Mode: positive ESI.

MsmsSpectrum(title=1, z="1+", parentMz=371.3265, peak_list=[(268.265,100,"C17H34NO+"),(269.268,19),(211.210,12),(268.319,8),(124.998,7),(148.065,7),(163.094,7),(297.146,7),(131.085,6),(245.062,6)])
Annotation: Composition C21H43N2O3+; not identified further. Confidence 0.98. Elutes at 6.1 min.

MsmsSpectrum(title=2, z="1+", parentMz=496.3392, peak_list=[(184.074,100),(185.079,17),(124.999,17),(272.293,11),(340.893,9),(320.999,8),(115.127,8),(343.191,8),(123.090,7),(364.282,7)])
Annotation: Composition C24H51NO7P+; not identified further. Confidence 0.98. Elutes at 6.6 min.

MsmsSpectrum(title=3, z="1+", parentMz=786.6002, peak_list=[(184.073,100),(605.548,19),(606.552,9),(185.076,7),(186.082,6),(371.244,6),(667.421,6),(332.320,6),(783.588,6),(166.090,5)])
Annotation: Level 3: PC 36:2 | C44H84NO8P | [M+H]+. Elutes at 6.7 min.

MsmsSpectrum(title=4, z="1+", parentMz=291.1954, peak_list=[(249.184,100,"C16H25O2+ (C2H2O lost)"),(233.154,71,"C15H21O2+ (C3H6O lost)"),(250.187,27),(217.120,20),(191.106,20,"C12H15O2+"),(203.106,18),(234.155,14),(96.093,10),(250.217,10),(103.056,9)])
Annotation: Composition C18H27O3+; not identified further. Confidence 0.95. Elutes at 6.7 min.

MsmsSpectrum(title=5, z="1+", parentMz=570.3546, peak_list=[(184.074,100),(185.075,17),(115.041,16,"C8H5N+•"),(266.292,14),(219.177,14),(128.075,13),(253.991,13),(328.886,13),(470.266,13,"C24H41NO6P+"),(340.310,12)])
Annotation: [M+H]+ of LPC 22:5, C30H52NO7P (rule-based lipid annotation). Elutes at 6.9 min.

MsmsSpectrum(title=6, z="1+", parentMz=782.5671, peak_list=[(184.074,100),(782.565,19,"C42H82NNaO8P+ (precursor)"),(723.493,12,"C39H73NaO8P+ (C3H9N lost)"),(724.495,10),(146.982,10,"C2H5NaO4P+"),(185.080,5),(599.503,5),(577.529,5),(600.501,4)])
Annotation: Composition C42H82NNaO8P+; not identified further. Confidence 0.97. Elutes at 8.1 min.

MsmsSpectrum(title=7, z="1+", parentMz=336.2530, peak_list=[(224.128,100,"C12H18NO3+"),(336.251,48,"C20H34NO3+ (precursor)"),(225.131,35),(194.077,15),(152.108,14,"C9H14NO+"),(195.088,11),(224.159,10),(109.104,7),(226.127,7),(107.088,7)])
Annotation: Composition C20H34NO3+; not identified further. Confidence 0.99. Elutes at 8.4 min.

MsmsSpectrum(title=8, z="1+", parentMz=794.5681, peak_list=[(184.073,100),(185.076,18),(653.552,17,"C43H73O4+"),(654.549,16,"C42H72NO4+"),(605.550,10,"C39H73O4+"),(791.629,8),(607.563,7),(186.081,7),(745.463,5),(162.953,5)])
Annotation: Composition C45H81NO8P+; not identified further. Class: Glycerophospholipids. Confidence 0.92. Elutes at 9.5 min.

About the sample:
Organism listed for the study: Homo sapiens
MS platform: maXis
Study design: Co-cultures of cystic fibrosis sputum samples with fermented food samples were grown in the WinCF system. Designs include fermented foods alone, sputum alone, sputum with food, and fermented foods at varying pH.
Food sample: FF5
Material: fermented food
Study: CF Sputum vs. Food
Keywords: sputum
